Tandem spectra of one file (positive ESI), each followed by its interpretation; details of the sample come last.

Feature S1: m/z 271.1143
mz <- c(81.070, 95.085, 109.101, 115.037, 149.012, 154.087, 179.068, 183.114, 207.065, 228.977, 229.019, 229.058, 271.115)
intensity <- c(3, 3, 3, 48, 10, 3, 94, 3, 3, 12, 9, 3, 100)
assignment <- c(NA, NA, NA, "C3H8NaO3+ (loss of C8H12O3)", NA, NA, "C8H12NaO3+ (loss of C3H8O3)", NA, NA, NA, NA, NA, "C11H20NaO6+ (precursor)")
Ion C11H20NaO6+, likely [M+Na]+ of C11H20O6; structure open. Estimated probability 0.98. tR 2.6 min.

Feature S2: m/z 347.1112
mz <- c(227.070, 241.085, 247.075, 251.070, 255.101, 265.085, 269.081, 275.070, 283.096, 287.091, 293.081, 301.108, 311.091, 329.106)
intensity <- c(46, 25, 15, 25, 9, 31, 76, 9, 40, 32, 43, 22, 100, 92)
assignment <- c("C14H11O3+ (loss of C4H8O4)", "C15H13O3+ (loss of C3H6O4)", "C17H11O2+ (loss of CH8O5)", "C16H11O3+ (loss of C2H8O4)", "C16H15O3+ (loss of C2H4O4)", "C17H13O3+ (loss of CH6O4)", "C16H13O4+ (loss of C2H6O3)", "C18H11O3+ (loss of H8O4)", "C17H15O4+ (loss of CH2O2 + H2O)", "C16H15O5+ (loss of C2H4O2)", "C18H13O4+ (loss of 3 H2O)", "C17H17O5+ (loss of CH2O2)", "C18H15O5+ (loss of 2 H2O)", NA)
Ion C18H19O7+, likely [M+H]+ of C18H18O7; structure open. Estimated probability 0.97. tR 2.9 min.

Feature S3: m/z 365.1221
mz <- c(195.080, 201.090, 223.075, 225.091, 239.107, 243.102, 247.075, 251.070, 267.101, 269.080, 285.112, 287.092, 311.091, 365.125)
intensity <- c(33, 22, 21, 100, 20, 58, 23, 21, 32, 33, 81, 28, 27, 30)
assignment <- c("C14H11O+ (loss of C4H10O7)", "C13H13O2+ (loss of C5H8O6)", "C15H11O2+ (loss of C3H10O6)", "C15H13O2+ (loss of C3H8O6)", "C16H15O2+ (loss of C2H6O6)", "C15H15O3+ (loss of C3H6O5)", "C17H11O2+ (loss of CH10O6)", "C16H11O3+ (loss of C2H10O5)", "C17H15O3+ (loss of CH6O5)", "C16H13O4+ (loss of C2H8O4)", "C17H17O4+ (loss of CH4O4)", "C16H15O5+ (loss of C2H6O3)", "C18H15O5+ (loss of 3 H2O)", "C18H21O8+ (precursor)")
Ion formula probably C18H21O8+. Estimated probability 0.59. tR 2.3 min.

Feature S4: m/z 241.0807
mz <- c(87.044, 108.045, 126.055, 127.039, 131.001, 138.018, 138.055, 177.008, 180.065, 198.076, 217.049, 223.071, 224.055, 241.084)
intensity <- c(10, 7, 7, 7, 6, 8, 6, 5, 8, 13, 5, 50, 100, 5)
assignment <- c("C4H7O2+ (loss of C6H6N2O3)", "C6H6NO+ (loss of C4H7NO4)", "C6H8NO2+ (loss of C4H5NO3)", "C6H7O3+ (loss of C4H6N2O2)", NA, "C6H4NO3+ (loss of C4H9NO2)", "C7H8NO2+ (loss of C3H5NO3)", NA, "C9H10NO3+ (loss of CH3NO2)", "C9H12NO4+ (loss of HNCO)", NA, "C10H11N2O4+ (loss of H2O)", "C10H10NO5+ (loss of NH3)", "C10H13N2O5+ (precursor)")
Ion C10H13N2O5+, likely [M+H]+ of C10H12N2O5; structure open. Estimated probability 0.83. tR 2.8 min.

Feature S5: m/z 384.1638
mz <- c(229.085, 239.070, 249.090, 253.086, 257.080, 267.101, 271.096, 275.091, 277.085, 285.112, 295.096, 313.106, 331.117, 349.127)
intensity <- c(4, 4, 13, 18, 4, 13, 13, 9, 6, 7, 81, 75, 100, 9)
assignment <- c(NA, NA, "C17H13O2+ (loss of CH13NO6)", "C16H13O3+ (loss of C2H13NO5)", "C15H13O4+ (loss of C3H13NO4)", "C17H15O3+ (loss of CH11NO5)", "C16H15O4+ (loss of C2H11NO4)", "C15H15O5+ (loss of C3H11NO3)", NA, "C17H17O4+ (loss of CH9NO4)", "C18H15O4+ (loss of H11NO4)", "C18H17O5+ (loss of H9NO3)", "C18H19O6+ (loss of 2 H2O + NH3)", "C18H21O7+ (loss of H2O + NH3)")
Ion C18H26NO8+, likely [M+NH4]+ of C18H22O8; structure open. Estimated probability 0.98. tR 2.7 min.
Ranked candidates for C18H22O8 [M+NH4]+: 3-[2,3,4-tris(2-carboxyethyl)phenyl]propanoic acid, O=C(O)CCc1ccc(CCC(=O)O)c(CCC(=O)O)c1CCC(=O)O (0.07); OCc1c(-c2c(CO)c(CO)c(CO)c(CO)c2CO)ccc(O)c1O (0.04); other (0.89)

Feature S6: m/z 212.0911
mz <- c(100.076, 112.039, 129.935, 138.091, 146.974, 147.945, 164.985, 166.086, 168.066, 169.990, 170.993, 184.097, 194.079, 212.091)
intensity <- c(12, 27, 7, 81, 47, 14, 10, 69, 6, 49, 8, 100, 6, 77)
assignment <- c("C5H10NO+ (loss of C5H4O3)", "C5H6NO2+ (loss of C5H8O2)", NA, "C8H12NO+ (loss of C2H2O3)", NA, NA, NA, "C9H12NO2+ (loss of CH2O2)", "C8H10NO3+ (loss of C2H4O)", NA, NA, "C9H14NO3+ (loss of CO)", NA, "C10H14NO4+ (precursor)")
The ion is C10H14NO4+. Estimated probability 1.00. tR 2.5 min.

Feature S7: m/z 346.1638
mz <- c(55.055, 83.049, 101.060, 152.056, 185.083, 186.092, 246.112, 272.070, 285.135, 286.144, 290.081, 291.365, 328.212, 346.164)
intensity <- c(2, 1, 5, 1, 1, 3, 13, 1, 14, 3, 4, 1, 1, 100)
assignment <- c("C4H7+", "C5H7O+", "C5H9O2+", NA, NA, "C12H12NO+ (loss of C7H12O4)", "C14H16NO3+ (loss of C5H8O2)", NA, "C17H19NO3+•", "C17H20NO3+ (loss of C2H4O2)", NA, NA, NA, "C19H24NO5+ (precursor)")
Level 4: C19H24NO5+. tR 2.6 min.

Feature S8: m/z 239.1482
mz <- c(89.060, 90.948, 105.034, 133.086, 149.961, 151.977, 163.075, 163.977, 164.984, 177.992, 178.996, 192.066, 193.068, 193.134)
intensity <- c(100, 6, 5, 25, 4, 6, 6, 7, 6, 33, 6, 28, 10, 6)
assignment <- c("C4H9O2+ (loss of C6H14O4)", NA, "C7H5O+ (loss of C3H18O5)", "C6H13O3+ (loss of C4H10O3)", NA, NA, NA, NA, NA, NA, NA, NA, NA, NA)
The ion is C10H23O6+. Likely class: Organooxygen compounds. May be an in-source fragment. Estimated probability 0.97. tR 2.6 min.

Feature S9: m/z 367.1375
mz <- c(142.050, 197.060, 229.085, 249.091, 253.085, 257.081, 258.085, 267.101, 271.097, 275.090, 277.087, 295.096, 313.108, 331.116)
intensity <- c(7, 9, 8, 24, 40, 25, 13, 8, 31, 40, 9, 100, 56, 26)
assignment <- c(NA, "C13H9O2+ (loss of C5H14O6)", "C14H13O3+ (loss of C4H10O5)", "C17H13O2+ (loss of CH10O6)", "C16H13O3+ (loss of C2H10O5)", "C15H13O4+ (loss of C3H10O4)", NA, "C17H15O3+ (loss of CH8O5)", "C16H15O4+ (loss of C2H8O4)", NA, "C18H13O3+ (loss of H10O5)", "C18H15O4+ (loss of H8O4)", "C18H17O5+ (loss of 3 H2O)", "C18H19O6+ (loss of 2 H2O)")
Ion C18H23O8+, likely [M+H]+ of C18H22O8; structure open. Estimated probability 0.97. tR 2.7 min.
Ranked candidates for C18H22O8 [M+H]+: 3-[2,3,4-tris(2-carboxyethyl)phenyl]propanoic acid, O=C(O)CCc1ccc(CCC(=O)O)c(CCC(=O)O)c1CCC(=O)O (0.06); OCc1c(-c2c(CO)c(CO)c(CO)c(CO)c2CO)ccc(O)c1O (0.04); other (0.90)

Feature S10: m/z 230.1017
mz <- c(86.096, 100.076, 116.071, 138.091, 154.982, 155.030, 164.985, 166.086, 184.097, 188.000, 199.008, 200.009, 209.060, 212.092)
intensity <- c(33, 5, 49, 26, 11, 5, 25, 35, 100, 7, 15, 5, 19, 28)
assignment <- c("C5H12N+ (loss of C5H4O5)", "C5H10NO+ (loss of C5H6O4)", "C5H10NO2+ (loss of C5H6O3)", "C8H12NO+ (loss of C2H4O4)", NA, NA, NA, "C9H12NO2+ (loss of CH2O2 + H2O)", "C9H14NO3+ (loss of CH2O2)", NA, NA, NA, NA, "C10H14NO4+ (loss of H2O)")
Ion C10H16NO5+, likely [M+H]+ of C10H15NO5; structure open. Likely class: Carboxylic acids and derivatives. Estimated probability 0.94. tR 2.5 min.

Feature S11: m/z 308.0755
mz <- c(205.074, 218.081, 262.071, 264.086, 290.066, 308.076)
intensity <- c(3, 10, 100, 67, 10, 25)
assignment <- c(NA, "C12H12NO3+ (loss of C2H2O4)", "C13H12NO5+ (loss of CH2O2)", "C13H14NO5+ (loss of CO2)", "C14H12NO6+ (loss of H2O)", "C14H14NO7+ (precursor)")
Ion C14H14NO7+, likely [M+H]+ of C14H13NO7; structure open. Estimated probability 0.89. tR 2.5 min.
Ranked candidates for C14H13NO7 [M+H]+: CCC1(O)C(=O)OCc2c1cc1n(c2=O)CC(C(=O)O)=C1O (0.10); other (0.90)

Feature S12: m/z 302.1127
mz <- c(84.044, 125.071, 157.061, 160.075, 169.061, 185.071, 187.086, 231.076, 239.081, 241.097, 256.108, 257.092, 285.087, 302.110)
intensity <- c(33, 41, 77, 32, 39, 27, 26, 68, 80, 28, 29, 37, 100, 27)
assignment <- c("C4H6NO+", "C6H9N2O+ (loss of C9H7NO3)", "C6H9N2O3+ (loss of C9H7NO)", "C10H10NO+ (loss of C5H6N2O3)", "C7H9N2O3+ (loss of C8H7NO)", "C11H9N2O+ (loss of C4H7NO3)", "C11H11N2O+ (loss of C4H5NO3)", "C12H11N2O3+ (loss of C3H5NO)", "C14H11N2O2+ (loss of CH5NO2)", "C14H13N2O2+ (loss of CH3NO2)", "C14H14N3O2+ (loss of CH2O2)", "C14H13N2O3+ (loss of CH3NO)", "C15H13N2O4+ (loss of NH3)", "C15H16N3O4+ (precursor)")
The ion is C15H16N3O4+. Estimated probability 0.99. tR 2.8 min.

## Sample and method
Organism or sample type: Ceratotherium simum
Mass spectrometer: Q Exactive
Material: feces
Method: LC-MS/MS, Q Exactive, DDA
Extract: 50% methanol
Data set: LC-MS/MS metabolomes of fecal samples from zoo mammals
Tags: Feces
